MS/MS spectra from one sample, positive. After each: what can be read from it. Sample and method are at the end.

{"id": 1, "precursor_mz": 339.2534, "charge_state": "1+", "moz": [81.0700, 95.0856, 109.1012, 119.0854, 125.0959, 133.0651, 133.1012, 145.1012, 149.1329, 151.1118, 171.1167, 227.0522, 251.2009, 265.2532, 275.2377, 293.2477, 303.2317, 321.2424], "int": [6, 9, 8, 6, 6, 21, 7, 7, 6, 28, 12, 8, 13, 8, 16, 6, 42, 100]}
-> Likely formula C20H34O4 ([M+H]+, ion C20H35O4+). Retention time: 4.5 min.
Peak formulas, by exact mass: 81.0700 C6H9+; 95.0856 C7H11+; 109.1012 C8H13+; 119.0854 C9H11+; 125.0959 C8H13O+; 133.0651 C9H9O+; 133.1012 C10H13+; 145.1012 C11H13+ loss of C9H22O4; 149.1329 C11H17+ loss of C9H18O4; 151.1118 C10H15O+ loss of C10H20O3; 171.1167 C13H15+ loss of C7H20O4; 251.2009 C16H27O2+ loss of C4H8O2; 265.2532 C18H33O+ loss of C2H2O3; 275.2377 C19H31O+ loss of CH2O2 + H2O; 293.2477 C19H33O2+ loss of CH2O2; 303.2317 C20H31O2+ loss of 2 H2O; 321.2424 C20H33O3+ loss of H2O

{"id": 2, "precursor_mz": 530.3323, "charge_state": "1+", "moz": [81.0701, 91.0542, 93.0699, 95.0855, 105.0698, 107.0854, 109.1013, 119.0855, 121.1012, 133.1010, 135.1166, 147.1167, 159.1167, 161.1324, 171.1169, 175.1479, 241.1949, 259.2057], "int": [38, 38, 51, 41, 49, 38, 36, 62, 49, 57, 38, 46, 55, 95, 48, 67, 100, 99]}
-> Likely formula C27H44O9 ([M+NH4]+, ion C27H48NO9+). Retention time: 4.5 min.
Peak formulas, by exact mass: 81.0701 C6H9+; 91.0542 C7H7+; 93.0699 C7H9+; 95.0855 C7H11+; 105.0698 C8H9+; 107.0854 C8H11+; 109.1013 C8H13+; 119.0855 C9H11+; 121.1012 C9H13+; 133.1010 C10H13+; 135.1166 C10H15+; 147.1167 C11H15+; 159.1167 C12H15+; 161.1324 C12H17+; 171.1169 C13H15+; 175.1479 C13H19+; 241.1949 C18H25+; 259.2057 C18H27O+

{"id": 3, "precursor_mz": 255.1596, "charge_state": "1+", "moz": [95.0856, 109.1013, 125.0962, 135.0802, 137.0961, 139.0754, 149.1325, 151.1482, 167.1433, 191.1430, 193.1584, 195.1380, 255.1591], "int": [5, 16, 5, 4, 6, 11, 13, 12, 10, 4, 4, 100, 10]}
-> Composition C14H23O4+; not identified further. Retention time: 3.9 min.
Peak formulas, by exact mass: 95.0856 C7H11+ loss of C7H12O4; 109.1013 C8H13+ loss of C6H10O4; 125.0962 C8H13O+ loss of C6H10O3; 137.0961 C9H13O+ loss of C5H10O3; 139.0754 C8H11O2+ loss of C6H12O2; 149.1325 C11H17+ loss of C3H6O4; 151.1482 C11H19+ loss of C3H4O4; 167.1433 C11H19O+ loss of C3H4O3; 195.1380 C12H19O2+ loss of C2H4O2; 255.1591 C14H23O4+ (precursor)

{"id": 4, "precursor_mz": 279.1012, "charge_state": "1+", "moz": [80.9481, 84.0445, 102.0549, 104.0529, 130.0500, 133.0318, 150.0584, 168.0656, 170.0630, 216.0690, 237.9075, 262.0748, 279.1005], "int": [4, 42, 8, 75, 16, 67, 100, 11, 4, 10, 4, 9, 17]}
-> [M+H]+ of gamma-Glutamylmethionine (C10H18N2O5S); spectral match. CSCCC(NC(=O)CCC(N)C(=O)O)C(=O)O. Class: Organic acids and derivatives > Carboxylic acids and derivatives. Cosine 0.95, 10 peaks. Retention time: 0.5 min.
Peak formulas, by exact mass: 84.0445 C4H6NO+ loss of C6H13NO4S; 102.0549 C4H8NO2+ loss of C6H11NO3S; 104.0529 C4H10NS+ loss of C6H9NO5; 130.0500 C5H8NO3+ loss of C5H11NO2S; 133.0318 C5H9O2S+ loss of C5H10N2O3; 150.0584 C5H12NO2S+ loss of C5H7NO3; 168.0656 C8H10NO3+ loss of C2H9NO2S; 170.0630 C8H12NOS+ loss of C2H7NO4; 216.0690 C9H14NO3S+ loss of CH5NO2; 262.0748 C10H16NO5S+ loss of NH3; 279.1005 C10H19N2O5S+ (precursor)

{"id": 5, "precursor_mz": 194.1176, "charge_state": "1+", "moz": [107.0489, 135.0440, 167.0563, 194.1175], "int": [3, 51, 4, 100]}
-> Composition C11H16NO2+; not identified further. Retention time: 0.5 min.
Peak formulas, by exact mass: 107.0489 C7H7O+ loss of C4H9NO; 135.0440 C8H7O2+ loss of C3H9N; 194.1175 C11H16NO2+ (precursor)

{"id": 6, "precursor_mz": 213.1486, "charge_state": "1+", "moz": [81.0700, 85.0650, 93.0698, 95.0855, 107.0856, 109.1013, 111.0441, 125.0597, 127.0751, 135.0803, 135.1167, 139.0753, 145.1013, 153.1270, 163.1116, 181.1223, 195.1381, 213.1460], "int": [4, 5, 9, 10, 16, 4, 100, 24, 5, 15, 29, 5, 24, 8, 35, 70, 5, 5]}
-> Composition C12H21O3+; not identified further. Retention time: 4.6 min.
Peak formulas, by exact mass: 81.0700 C6H9+ loss of C6H12O3; 85.0650 C5H9O+ loss of C7H12O2; 93.0698 C7H9+ loss of C5H12O3; 95.0855 C7H11+ loss of C5H10O3; 107.0856 C8H11+ loss of C4H10O3; 109.1013 C8H13+ loss of C4H8O3; 111.0441 C6H7O2+ loss of C6H14O; 125.0597 C7H9O2+ loss of C5H12O; 127.0751 C7H11O2+ loss of C5H10O; 135.0803 C9H11O+ loss of C3H10O2; 135.1167 C10H15+ loss of C2H6O3; 139.0753 C8H11O2+ loss of C4H10O; 145.1013 C11H13+ loss of CH8O3; 153.1270 C10H17O+ loss of C2H4O2; 163.1116 C11H15O+ loss of CH6O2; 181.1223 C11H17O2+ loss of CH4O; 195.1381 C12H19O2+ loss of H2O

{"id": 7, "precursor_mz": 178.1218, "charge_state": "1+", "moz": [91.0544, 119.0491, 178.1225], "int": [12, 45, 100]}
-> Composition C11H16NO+; not identified further. Retention time: 3.0 min.
Peak formulas, by exact mass: 91.0544 C7H7+ loss of C4H9NO; 119.0491 C8H7O+ loss of C3H9N; 178.1225 C11H16NO+ (precursor)

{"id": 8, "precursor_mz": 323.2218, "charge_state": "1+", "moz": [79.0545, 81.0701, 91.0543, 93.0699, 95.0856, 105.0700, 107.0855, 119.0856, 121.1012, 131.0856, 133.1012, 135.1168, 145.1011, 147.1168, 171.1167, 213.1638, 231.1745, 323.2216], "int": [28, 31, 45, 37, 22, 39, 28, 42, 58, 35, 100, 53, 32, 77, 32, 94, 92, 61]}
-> Composition C19H31O4+; not identified further. Retention time: 4.2 min.
Peak formulas, by exact mass: 79.0545 C6H7+; 81.0701 C6H9+; 91.0543 C7H7+; 93.0699 C7H9+; 95.0856 C7H11+; 105.0700 C8H9+; 107.0855 C8H11+; 119.0856 C9H11+; 121.1012 C9H13+; 131.0856 C10H11+ loss of C9H20O4; 133.1012 C10H13+ loss of C9H18O4; 135.1168 C10H15+ loss of C9H16O4; 145.1011 C11H13+ loss of C8H18O4; 147.1168 C11H15+ loss of C8H16O4; 171.1167 C13H15+ loss of C6H16O4; 213.1638 C16H21+ loss of C3H10O4; 231.1745 C16H23O+ loss of C3H8O3; 323.2216 C19H31O4+ (precursor)

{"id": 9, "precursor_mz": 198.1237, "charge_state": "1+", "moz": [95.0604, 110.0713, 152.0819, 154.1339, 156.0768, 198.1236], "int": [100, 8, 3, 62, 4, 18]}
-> Composition C9H16N3O2+; not identified further. Retention time: 0.3 min.
Peak formulas, by exact mass: 95.0604 C5H7N2+ loss of C4H9NO2; 110.0713 C5H8N3+ loss of C4H8O2; 154.1339 C8H16N3+ loss of CO2; 156.0768 C6H10N3O2+ loss of C3H6; 198.1236 C9H16N3O2+ (precursor)
Candidates for C9H15N3O2 [M+H]+, with the chance of each: Hercynine, C[N+](C)(C)C(Cc1cnc[nH]1)C(=O)[O-] 0.36; CC(CC(=O)O)NCCc1c[nH]cn1 0.03; none of these 0.61

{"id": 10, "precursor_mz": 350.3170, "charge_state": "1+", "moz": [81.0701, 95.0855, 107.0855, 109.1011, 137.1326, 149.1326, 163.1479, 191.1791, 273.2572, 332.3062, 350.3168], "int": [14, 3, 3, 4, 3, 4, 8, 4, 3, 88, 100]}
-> Likely formula C21H39N3O ([M+H]+, ion C21H40N3O+). Likely class: Prenol lipids. Retention time: 4.2 min.
Peak formulas, by exact mass: 81.0701 C6H9+; 109.1011 C8H13+; 149.1326 C11H17+; 163.1479 C12H19+ loss of C9H21N3O; 191.1791 C14H23+ loss of C7H17N3O; 332.3062 C21H38N3+ loss of H2O; 350.3168 C21H40N3O+ (precursor)

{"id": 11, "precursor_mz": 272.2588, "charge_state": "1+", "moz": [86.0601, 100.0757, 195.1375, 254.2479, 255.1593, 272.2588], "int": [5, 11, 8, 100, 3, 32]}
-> Likely formula C16H33NO2 ([M+H]+, ion C16H34NO2+). Retention time: 4.1 min.
Peak formulas, by exact mass: 86.0601 C4H8NO+ loss of C12H26O; 100.0757 C5H10NO+ loss of C11H24O; 254.2479 C16H32NO+ loss of H2O; 272.2588 C16H34NO2+ (precursor)
Candidates for C16H33NO2 [M+H]+, with the chance of each: CCCCCCCCCCCCN1CCOC(O)C1 (in silico) 0.11; none of these 0.89

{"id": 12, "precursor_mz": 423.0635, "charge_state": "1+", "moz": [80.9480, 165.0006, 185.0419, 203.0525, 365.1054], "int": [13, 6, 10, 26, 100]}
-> Not annotated. Retention time: 0.3 min.

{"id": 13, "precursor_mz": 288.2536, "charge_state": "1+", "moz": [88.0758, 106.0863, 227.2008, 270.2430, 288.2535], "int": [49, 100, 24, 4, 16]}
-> Lauryl diethanolamide, CCCCCCCCCCCC(=O)N(CCO)CCO or a close isomer (C16H33NO3, [M+H]+). Likely class: Fatty Acyls. Retention time: 4.4 min.
Peak formulas, by exact mass: 88.0758 C4H10NO+; 106.0863 C4H12NO2+ loss of C12H22O; 227.2008 C14H27O2+ loss of C2H7NO; 288.2535 C16H34NO3+ (precursor)
Candidates for C16H33NO3 [M+H]+, with the chance of each: Lauryl diethanolamide, CCCCCCCCCCCC(=O)N(CCO)CCO 0.16; none of these 0.84

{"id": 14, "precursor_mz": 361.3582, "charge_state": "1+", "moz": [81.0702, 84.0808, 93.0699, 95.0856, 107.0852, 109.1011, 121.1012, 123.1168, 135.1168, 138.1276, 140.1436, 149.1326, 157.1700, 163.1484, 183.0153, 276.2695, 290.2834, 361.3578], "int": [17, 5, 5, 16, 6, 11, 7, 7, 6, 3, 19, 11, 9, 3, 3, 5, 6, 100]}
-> Likely formula C24H44N2 ([M+H]+, ion C24H45N2+). Retention time: 3.8 min.
Peak formulas, by exact mass: 81.0702 C6H9+; 84.0808 C5H10N+; 93.0699 C7H9+; 95.0856 C7H11+; 107.0852 C8H11+; 109.1011 C8H13+; 121.1012 C9H13+; 123.1168 C9H15+; 135.1168 C10H15+; 138.1276 C9H16N+; 140.1436 C9H18N+; 149.1326 C11H17+; 157.1700 C9H21N2+; 163.1484 C12H19+ loss of C12H26N2; 276.2695 C19H34N+ loss of C5H11N; 290.2834 C20H36N+ loss of C4H9N; 361.3578 C24H45N2+ (precursor)

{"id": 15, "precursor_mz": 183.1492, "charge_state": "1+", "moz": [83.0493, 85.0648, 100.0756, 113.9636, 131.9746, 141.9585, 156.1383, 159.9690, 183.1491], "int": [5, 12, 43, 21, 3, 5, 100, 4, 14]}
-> Likely formula C10H18N2O ([M+H]+, ion C10H19N2O+). Retention time: 3.1 min.
Peak formulas, by exact mass: 83.0493 C5H7O+ loss of C5H12N2; 85.0648 C5H9O+ loss of C5H10N2; 100.0756 C5H10NO+ loss of C5H9N; 156.1383 C9H18NO+ loss of HCN; 183.1491 C10H19N2O+ (precursor)

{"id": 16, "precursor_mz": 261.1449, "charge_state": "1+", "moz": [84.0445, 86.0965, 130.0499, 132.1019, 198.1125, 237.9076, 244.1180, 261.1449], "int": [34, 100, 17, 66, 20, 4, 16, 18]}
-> Putatively gamma-Glutamylleucine (C11H20N2O5, [M+H]+): CC(C)CC(NC(=O)CCC(N)C(=O)O)C(=O)O Regioisomers cannot be ruled out by MS2. (Organic acids and derivatives > Carboxylic acids and derivatives). Retention time: 1.0 min.
Peak formulas, by exact mass: 84.0445 C4H6NO+ loss of C7H15NO4; 86.0965 C5H12N+ loss of C6H9NO5; 130.0499 C5H8NO3+ loss of C6H13NO2; 132.1019 C6H14NO2+ loss of C5H7NO3; 198.1125 C10H16NO3+ loss of CH5NO2; 244.1180 C11H18NO5+ loss of NH3; 261.1449 C11H21N2O5+ (precursor)

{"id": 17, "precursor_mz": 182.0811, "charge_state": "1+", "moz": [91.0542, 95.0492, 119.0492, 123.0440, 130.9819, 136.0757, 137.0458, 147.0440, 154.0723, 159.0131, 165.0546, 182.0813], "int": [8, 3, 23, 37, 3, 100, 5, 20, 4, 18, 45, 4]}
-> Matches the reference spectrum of Tyrosine. Formula C9H11NO3, ion [M+H]+, structure NC(Cc1ccc(O)cc1)C(=O)O. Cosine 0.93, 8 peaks. Retention time: 0.4 min.
Peak formulas, by exact mass: 91.0542 C7H7+ loss of C2H5NO3; 95.0492 C6H7O+ loss of C3H5NO2; 119.0492 C8H7O+ loss of CH5NO2; 123.0440 C7H7O2+ loss of C2H5NO; 136.0757 C8H10NO+ loss of CH2O2; 147.0440 C9H7O2+ loss of H2O + NH3; 165.0546 C9H9O3+ loss of NH3; 182.0813 C9H12NO3+ (precursor)

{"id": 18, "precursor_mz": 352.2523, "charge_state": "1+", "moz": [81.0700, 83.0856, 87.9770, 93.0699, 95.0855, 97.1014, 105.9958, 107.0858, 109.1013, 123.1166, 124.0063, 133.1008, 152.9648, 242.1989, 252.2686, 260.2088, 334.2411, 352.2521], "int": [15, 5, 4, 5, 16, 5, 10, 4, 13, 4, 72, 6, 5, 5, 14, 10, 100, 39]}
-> Likely formula C17H37NO4S ([M+H]+, ion C17H38NO4S+). Retention time: 4.5 min.
Peak formulas, by exact mass: 81.0700 C6H9+; 83.0856 C6H11+; 93.0699 C7H9+; 95.0855 C7H11+; 97.1014 C7H13+; 105.9958 C2H4NO2S+; 107.0858 C8H11+; 109.1013 C8H13+; 123.1166 C9H15+; 124.0063 C2H6NO3S+; 133.1008 C10H13+; 252.2686 C17H34N+ loss of H4O4S; 334.2411 C17H36NO3S+ loss of H2O; 352.2521 C17H38NO4S+ (precursor)

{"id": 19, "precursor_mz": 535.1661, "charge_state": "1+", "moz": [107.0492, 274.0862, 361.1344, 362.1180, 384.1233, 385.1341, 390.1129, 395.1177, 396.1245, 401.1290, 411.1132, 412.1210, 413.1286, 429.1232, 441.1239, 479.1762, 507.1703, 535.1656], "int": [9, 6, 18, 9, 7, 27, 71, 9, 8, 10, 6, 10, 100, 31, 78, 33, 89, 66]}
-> Likely formula C35H22N2O4 ([M+H]+, ion C35H23N2O4+). Retention time: 4.4 min.
Peak formulas, by exact mass: 107.0492 C7H7O+; 274.0862 C18H12NO2+; 361.1344 C25H17N2O+ loss of C10H6O3; 362.1180 C25H16NO2+ loss of C10H7NO2; 385.1341 C27H17N2O+ loss of C8H6O3; 390.1129 C26H16NO3+ loss of C9H7NO; 395.1177 C28H15N2O+ loss of C7H8O3; 396.1245 C25H18NO4+ loss of C10H5N; 401.1290 C27H17N2O2+ loss of C8H6O2; 411.1132 C28H15N2O2+ loss of C7H8O2; 412.1210 C28H16N2O2+•; 413.1286 C28H17N2O2+ loss of C7H6O2; 429.1232 C28H17N2O3+ loss of C7H6O; 441.1239 C29H17N2O3+ loss of C6H6O; 479.1762 C33H23N2O2+ loss of C2O2; 507.1703 C34H23N2O3+ loss of CO; 535.1656 C35H23N2O4+ (precursor)
Candidates for C35H22N2O4 [M+H]+, with the chance of each: O=C1C(=Cc2ccc(O)cc2)c2[nH]c3ccccc3c2C1=C1C(=O)C(c2ccc(O)cc2)c2[nH]c3ccccc3c21 (in silico) 0.14; none of these 0.86

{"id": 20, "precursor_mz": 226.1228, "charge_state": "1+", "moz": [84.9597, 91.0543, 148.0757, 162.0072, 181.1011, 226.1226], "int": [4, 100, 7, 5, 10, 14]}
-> Composition C15H16NO+; not identified further. Retention time: 4.1 min.
Peak formulas, by exact mass: 91.0543 C7H7+ loss of C8H9NO; 148.0757 C9H10NO+ loss of C6H6; 181.1011 C14H13+ loss of CH3NO; 226.1226 C15H16NO+ (precursor)

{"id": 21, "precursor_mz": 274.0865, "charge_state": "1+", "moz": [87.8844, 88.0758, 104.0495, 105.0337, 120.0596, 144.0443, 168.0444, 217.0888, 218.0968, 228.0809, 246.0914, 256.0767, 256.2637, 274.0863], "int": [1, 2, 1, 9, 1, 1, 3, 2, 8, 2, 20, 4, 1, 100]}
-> Likely formula C18H11NO2 ([M+H]+, ion C18H12NO2+). Retention time: 4.2 min.
Peak formulas, by exact mass: 105.0337 C7H5O+ loss of C11H7NO; 144.0443 C9H6NO+ loss of C9H6O; 168.0444 C11H6NO+ loss of C7H6O; 217.0888 C16H11N+•; 218.0968 C16H12N+ loss of C2O2; 228.0809 C17H10N+ loss of CH2O2; 246.0914 C17H12NO+ loss of CO; 256.0767 C18H10NO+ loss of H2O; 274.0863 C18H12NO2+ (precursor)
Candidates for C18H11NO2 [M+H]+, with the chance of each: 2-(1H-indol-3-yl)naphthalene-1,4-dione, O=C1C=C(c2c[nH]c3ccccc23)C(=O)c2ccccc21 0.12; 1-phenyl-9H-carbazole-3,4-dione, O=C1C=C(c2ccccc2)c2[nH]c3ccccc3c2C1=O 0.06; Quinoline Yellow SS, O=C1c2ccccc2C(=O)C1c1ccc2ccccc2n1 0.05; O=C1C=C(c2ccccc2)C(=O)c2c1[nH]c1ccccc21 (in silico) 0.05; none of these 0.72

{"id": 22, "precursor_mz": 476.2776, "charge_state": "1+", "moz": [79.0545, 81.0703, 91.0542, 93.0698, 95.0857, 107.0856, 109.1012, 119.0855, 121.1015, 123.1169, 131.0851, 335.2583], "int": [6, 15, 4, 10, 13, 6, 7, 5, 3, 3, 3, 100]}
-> Lipid: LPE 18:3 (C23H42NO7P, [M+H]+). Retention time: 4.4 min.
Peak formulas, by exact mass: 79.0545 C6H7+; 81.0703 C6H9+; 91.0542 C7H7+; 93.0698 C7H9+; 95.0857 C7H11+; 107.0856 C8H11+; 109.1012 C8H13+; 119.0855 C9H11+; 335.2583 C21H35O3+ loss of C2H8NO4P

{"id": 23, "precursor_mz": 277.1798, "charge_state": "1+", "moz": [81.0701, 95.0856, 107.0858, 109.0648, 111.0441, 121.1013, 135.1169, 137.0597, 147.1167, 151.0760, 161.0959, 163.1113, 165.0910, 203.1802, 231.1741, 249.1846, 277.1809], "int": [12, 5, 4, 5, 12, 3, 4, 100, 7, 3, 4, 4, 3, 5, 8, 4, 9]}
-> Composition C17H25O3+; not identified further. Retention time: 4.6 min.
Peak formulas, by exact mass: 81.0701 C6H9+ loss of C11H16O3; 95.0856 C7H11+ loss of C10H14O3; 107.0858 C8H11+ loss of C9H14O3; 109.0648 C7H9O+ loss of C10H16O2; 111.0441 C6H7O2+ loss of C11H18O; 137.0597 C8H9O2+ loss of C9H16O; 147.1167 C11H15+ loss of C6H10O3; 161.0959 C11H13O+ loss of C6H12O2; 203.1802 C15H23+ loss of C2H2O3; 231.1741 C16H23O+ loss of CH2O2; 249.1846 C16H25O2+ loss of CO; 277.1809 C17H25O3+ (precursor)

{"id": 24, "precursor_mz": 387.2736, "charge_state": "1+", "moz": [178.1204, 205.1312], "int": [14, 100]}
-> Not annotated. Retention time: 3.0 min.

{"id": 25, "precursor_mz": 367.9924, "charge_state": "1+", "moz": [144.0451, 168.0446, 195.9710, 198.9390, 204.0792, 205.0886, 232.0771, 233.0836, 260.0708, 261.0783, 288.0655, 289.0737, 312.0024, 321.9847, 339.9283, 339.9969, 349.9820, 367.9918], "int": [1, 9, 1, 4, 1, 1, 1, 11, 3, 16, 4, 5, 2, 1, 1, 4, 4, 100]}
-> Likely formula C18H10BrNO3 ([M+H]+, ion C18H11BrNO3+). Retention time: 4.1 min.
Peak formulas, by exact mass: 144.0451 C9H6NO+; 168.0446 C11H6NO+ loss of C7H5BrO2; 198.9390 C7H4BrO2+ loss of C11H7NO; 233.0836 C16H11NO+•; 260.0708 C17H10NO2+ loss of CHBrO; 261.0783 C17H11NO2+•; 288.0655 C18H10NO3+ loss of HBr; 289.0737 C18H11NO3+•; 312.0024 C16H11BrNO+ loss of C2O2; 321.9847 C17H9BrNO+ loss of CH2O2; 339.9969 C17H11BrNO2+ loss of CO; 349.9820 C18H9BrNO2+ loss of H2O; 367.9918 C18H11BrNO3+ (precursor)
Candidates for C18H10BrNO3 [M+H]+, with the chance of each: 3-[(6-bromo-4-oxochromen-3-yl)methylidene]-1H-indol-2-one, O=C1Nc2ccccc2C1=Cc1coc2ccc(Br)cc2c1=O 0.24; 5-bromo-2-(3-hydroxyquinolin-2-yl)indene-1,3-dione, O=C1c2ccc(Br)cc2C(=O)C1c1nc2ccccc2cc1O 0.12; C.I. Disperse Yellow 64, O=C1c2ccccc2C(=O)C1c1nc2ccccc2c(Br)c1O 0.03; none of these 0.61

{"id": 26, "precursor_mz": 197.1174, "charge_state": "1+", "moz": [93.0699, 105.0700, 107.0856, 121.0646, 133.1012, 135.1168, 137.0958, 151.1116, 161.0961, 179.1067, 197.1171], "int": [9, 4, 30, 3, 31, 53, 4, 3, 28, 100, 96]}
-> Loliolide, C11H16O3, [M+H]+, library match (level 2). SMILES CC1(C)CC(O)CC2(C)OC(=O)C=C12. Retention time: 2.7 min.
Peak formulas, by exact mass: 93.0699 C7H9+ loss of C4H8O3; 105.0700 C8H9+ loss of C3H8O3; 107.0856 C8H11+ loss of C3H6O3; 121.0646 C8H9O+ loss of C3H8O2; 133.1012 C10H13+ loss of CH2O2 + H2O; 135.1168 C10H15+ loss of CH2O3; 137.0958 C9H13O+ loss of C2H4O2; 151.1116 C10H15O+ loss of CH2O2; 161.0961 C11H13O+ loss of 2 H2O; 179.1067 C11H15O2+ loss of H2O; 197.1171 C11H17O3+ (precursor)

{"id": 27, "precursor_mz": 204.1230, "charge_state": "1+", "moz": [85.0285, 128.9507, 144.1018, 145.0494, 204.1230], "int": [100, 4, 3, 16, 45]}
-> Acetylcarnitine, CC(=O)OC(CC(=O)O)C[N+](C)(C)C; C9H18NO4, [M]+. No standard was run. Retention time: 0.4 min.
Peak formulas, by exact mass: 85.0285 C4H5O2+ acylcarnitine marker; 145.0494 C6H9O4+ loss of C3H9N; 204.1230 C9H18NO4+ (precursor)
Candidates for C9H18NO4 [M]+, with the chance of each: Acetylcarnitine, CC(=O)OC(CC(=O)O)C[N+](C)(C)C 0.97; none of these 0.03

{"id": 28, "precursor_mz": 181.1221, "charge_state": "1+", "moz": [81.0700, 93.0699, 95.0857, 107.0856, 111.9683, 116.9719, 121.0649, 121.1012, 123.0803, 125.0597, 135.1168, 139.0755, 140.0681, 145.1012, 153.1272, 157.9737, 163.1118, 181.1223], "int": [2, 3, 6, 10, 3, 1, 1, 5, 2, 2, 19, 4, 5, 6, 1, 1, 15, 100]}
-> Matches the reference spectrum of Dihydroactinidiolide. Formula C11H16O2, ion [M+H]+, structure CC1(C)CCCC2(C)OC(=O)C=C12. (Organoheterocyclic compounds > Benzofurans). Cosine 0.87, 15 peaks. Retention time: 3.7 min.
Peak formulas, by exact mass: 81.0700 C6H9+ loss of C5H8O2; 93.0699 C7H9+ loss of C4H8O2; 95.0857 C7H11+ loss of C4H6O2; 107.0856 C8H11+ loss of C3H6O2; 121.1012 C9H13+ loss of C2H4O2; 123.0803 C8H11O+ loss of C3H6O; 125.0597 C7H9O2+ loss of C4H8; 135.1168 C10H15+ loss of CH2O2; 139.0755 C8H11O2+ loss of C3H6; 145.1012 C11H13+ loss of 2 H2O; 153.1272 C10H17O+ loss of CO; 163.1118 C11H15O+ loss of H2O; 181.1223 C11H17O2+ (precursor)

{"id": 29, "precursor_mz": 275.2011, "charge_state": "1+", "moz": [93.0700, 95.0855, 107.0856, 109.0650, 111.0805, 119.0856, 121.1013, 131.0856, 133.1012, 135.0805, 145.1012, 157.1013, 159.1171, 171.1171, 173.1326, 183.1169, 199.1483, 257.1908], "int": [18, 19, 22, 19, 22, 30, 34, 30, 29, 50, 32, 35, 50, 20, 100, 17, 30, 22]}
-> Composition C18H27O2+; not identified further. Likely class: Prenol lipids. Retention time: 4.3 min.
Peak formulas, by exact mass: 93.0700 C7H9+ loss of C11H18O2; 95.0855 C7H11+ loss of C11H16O2; 107.0856 C8H11+ loss of C10H16O2; 109.0650 C7H9O+ loss of C11H18O; 111.0805 C7H11O+ loss of C11H16O; 119.0856 C9H11+ loss of C9H16O2; 121.1013 C9H13+ loss of C9H14O2; 131.0856 C10H11+ loss of C8H16O2; 133.1012 C10H13+ loss of C8H14O2; 135.0805 C9H11O+ loss of C9H16O; 145.1012 C11H13+ loss of C7H14O2; 157.1013 C12H13+ loss of C6H14O2; 159.1171 C12H15+ loss of C6H12O2; 171.1171 C13H15+ loss of C5H12O2; 173.1326 C13H17+ loss of C5H10O2; 199.1483 C15H19+ loss of C3H8O2; 257.1908 C18H25O+ loss of H2O

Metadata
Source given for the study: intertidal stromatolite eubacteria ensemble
Instrument: Q Exactive
Preparation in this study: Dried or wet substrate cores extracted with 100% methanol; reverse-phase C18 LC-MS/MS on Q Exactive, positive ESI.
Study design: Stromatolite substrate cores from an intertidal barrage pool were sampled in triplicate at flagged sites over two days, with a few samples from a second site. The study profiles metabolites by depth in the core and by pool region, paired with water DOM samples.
Material: stromatolite substrate core
Setting: Lower of pool
Core depth: top
Extract: methanol (100%)
Method: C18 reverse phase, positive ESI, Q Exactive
Time: day 1
Data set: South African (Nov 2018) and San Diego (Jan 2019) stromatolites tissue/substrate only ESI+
